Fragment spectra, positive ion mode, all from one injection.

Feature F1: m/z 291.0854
105.0344; 20
107.0473; 11
123.0431; 66 "C7H7O2+"
124.0454; 9
129.0233; 9
132.0337; 15
132.0911; 11
139.0379; 100 "C7H7O3+"
140.0455; 14 "C7H8O3+•"
145.0621; 10
147.0468; 9
154.0537; 14
165.0510; 13
175.0799; 8
189.0518; 10
193.0686; 10
206.0937; 9
207.0701; 12
208.0175; 10
210.0448; 13
211.0214; 8
231.0588; 9
243.2428; 8
249.0765; 13
270.9879; 9
273.1365; 11
282.0247; 13
291.0886; 29 "precursor"
Interpretation: The ion is C15H15O6+. tR 97 s.
Candidates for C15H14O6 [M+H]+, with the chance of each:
epicatechin, Oc1cc(O)c2c(c1)OC(c1ccc(O)c(O)c1)C(O)C2, p=35%
3`,4,4`,5,7-Pentahydroxyflavan, Oc1cc(O)c2c(c1)OC(c1ccc(O)c(O)c1)CC2O, p=4%
2-(2,3-dihydroxyphenyl)-3,4-dihydro-2H-chromene-3,5,7-triol, Oc1cc(O)c2c(c1)OC(c1cccc(O)c1O)C(O)C2, p=4%
something else, p=57%

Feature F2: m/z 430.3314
89.0584; 1
100.0750; 1 "C5H10NO+"
126.0897; 1
128.0708; 12 "C6H10NO2+"
129.0727; 1
131.0863; 1
133.0865; 3
135.1160; 1 "C10H15+"
140.1080; 1
145.0976; 1
155.0959; 1
157.0860; 1 "C8H13O3+"
161.1341; 3
162.0791; 1
163.1503; 1
177.1141; 2
199.1480; 1 "C15H19+"
210.1177; 1
213.1673; 1
220.9081; 1
233.0764; 2
255.2085; 1
273.2198; 2 "C19H29O+"
288.0966; 1
412.3225; 1
413.3264; 1
428.2445; 1
430.3315; 100 "precursor"
Interpretation: The ion is C27H44NO3+. tR 213 s.

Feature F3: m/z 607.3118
126.0904; 7 "C7H12NO+"
175.1166; 4
180.1004; 24 "C8H12N4O+•"
203.1255; 4
229.1311; 4
241.1362; 4
243.1454; 5 "C10H19N4O3+"
258.1334; 5 "C12H20NO5+"
269.1265; 5
273.1590; 6 "C16H21N2O2+"
287.1384; 8 "C16H19N2O3+"
289.1490; 4 "C11H21N4O5+"
297.1736; 4
301.1538; 60 "C17H21N2O3+"
302.1624; 8
303.1660; 22 "C12H23N4O5+"
304.1741; 6 "C14H26NO6+"
305.1821; 6 "C12H25N4O5+"
315.1329; 18 "C17H19N2O4+"
317.1480; 100 "C17H21N2O4+"
318.1527; 25
319.1566; 8
337.1088; 11
482.2283; 13 "C26H32N3O6+"
483.2419; 7
560.2633; 5
605.2938; 9
607.3088; 70 "precursor"
Interpretation: Likely formula C33H42N4O7 ([M+H]+, ion C33H43N4O7+). Class: Tetrapyrroles and derivatives. tR 220 s.
Candidates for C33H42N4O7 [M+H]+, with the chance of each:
C=CC1=C(C)C(Cc2[nH]c(Cc3[nH]c(C=C4NC(=O)C(C)C4CC)c(C)c3CCC(=O)O)c(CC(O)C(=O)O)c2C)NC1=O, p=8%
C=CC1=C(C)C(Cc2[nH]c(Cc3[nH]c(C=C4NC(=O)C(C)C4CCO)c(C)c3CCC(=O)O)c(CCC(=O)O)c2C)NC1=O, p=4%
C=CC1=C(C)C(Cc2[nH]c(Cc3[nH]c(C=C4NC(=O)C(C)C4C(C)O)c(C)c3CCC(=O)O)c(CCC(=O)O)c2C)NC1=O, p=4%
CC=C1C(=O)NC(Cc2[nH]c(Cc3[nH]c(C=C4NC(=O)C(C)C4CC)c(C)c3CCC(=O)O)c(CCC(=O)O)c2C)C1=CO, p=3%
something else, p=81%

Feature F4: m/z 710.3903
81.0354; 7 "C2H6FO2+"
126.0924; 6
177.0893; 6
180.1010; 7 "C10H14NO2+"
232.1567; 6 "C9H19FN5O+"
245.0679; 6 "C9H6FN8+"
263.1633; 8 "C16H23O3+"
271.1076; 7 "C15H15N2O3+"
293.1320; 6
295.1341; 6 "C17H16FN4+"
304.1958; 6
323.1874; 7 "C16H24FN4O2+"
365.1363; 35 "C18H17N6O3+"
366.1422; 9
398.1846; 6
399.1806; 6
458.2068; 8 "C28H24N7+"
459.2726; 7
460.2217; 34
466.2383; 7
490.9164; 7
524.2668; 6
567.7097; 6
585.3027; 31
586.3073; 10
587.3156; 8
708.3784; 18
710.3891; 100 "precursor"
Interpretation: Level 4: C39H48FN9O3 | [M+H]+. tR 231 s.

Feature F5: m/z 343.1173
105.0323; 17 "C7H5O+"
121.1023; 4
131.0858; 4
145.0986; 5
153.0993; 4
163.0754; 100 "C10H11O2+"
163.1124; 6
164.0774; 9
166.0736; 4
179.0025; 4
180.1082; 4
193.1531; 4
195.1019; 6 "C11H15O3+"
226.2168; 8
227.1055; 5 "C15H15O2+"
243.1473; 4
267.1475; 4
268.0741; 10
268.1132; 5
283.0989; 19
285.1158; 4
291.1974; 4
296.1277; 4
299.2391; 4
313.0923; 4
325.1187; 6
326.1106; 5
343.1160; 18 "precursor"
Interpretation: The ion is C19H19O6+. tR 254 s.

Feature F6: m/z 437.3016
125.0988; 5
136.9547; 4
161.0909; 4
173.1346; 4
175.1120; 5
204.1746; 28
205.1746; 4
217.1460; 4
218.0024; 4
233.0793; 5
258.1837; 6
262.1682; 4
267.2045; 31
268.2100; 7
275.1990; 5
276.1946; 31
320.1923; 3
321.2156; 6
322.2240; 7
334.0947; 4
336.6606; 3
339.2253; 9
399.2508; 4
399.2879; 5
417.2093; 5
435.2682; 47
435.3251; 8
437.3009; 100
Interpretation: No confident match or formula. tR 270 s.

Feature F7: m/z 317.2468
81.0344; 5
105.0335; 11 "C7H5O+"
149.0597; 100 "C9H9O2+"
150.0621; 15
317.2505; 4
Interpretation: Likely formula C21H32O2 ([M+H]+, ion C21H33O2+). tR 334 s.

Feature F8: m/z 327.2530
79.0549; 9 "C6H7+"
81.0691; 64 "C6H9+"
83.0844; 9 "C6H11+"
85.0641; 8 "C5H9O+"
91.0532; 20 "C7H7+"
93.0693; 44 "C7H9+"
95.0857; 100 "C7H11+"
96.0888; 8
97.0672; 6
97.0996; 7
105.0682; 7
106.0719; 8
107.0843; 29
109.1004; 47 "C8H13+"
121.0994; 48
122.1055; 8
123.1167; 16 "C9H15+"
133.1014; 11 "C10H13+"
135.1169; 54 "C10H15+"
147.1165; 31 "C11H15+"
149.1313; 34 "C11H17+"
175.1423; 9
197.0108; 7
231.2107; 23 "C17H27+ loss of C2H8O4"
249.2231; 25
291.2310; 27
309.2421; 19
310.2474; 8
Interpretation: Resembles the [M+H]+ spectrum of Avocadene 2-acetate (C=CCCCCCCCCCCCC(O)CC(CO)OC(C)=O, m/z 329.2686); the precursor differs by -H2. That gives C19H34O4 ([M+H]+). Most simply two fewer hydrogens (one more ring or double bond), position undetermined. The link is tentative. tR 343 s.

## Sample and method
Organism: Homo sapiens
Acquired on: maXis
Study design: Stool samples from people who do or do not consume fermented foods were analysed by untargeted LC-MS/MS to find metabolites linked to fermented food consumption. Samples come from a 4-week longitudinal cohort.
Material: feces
Study: Danone fermentation study
Accession: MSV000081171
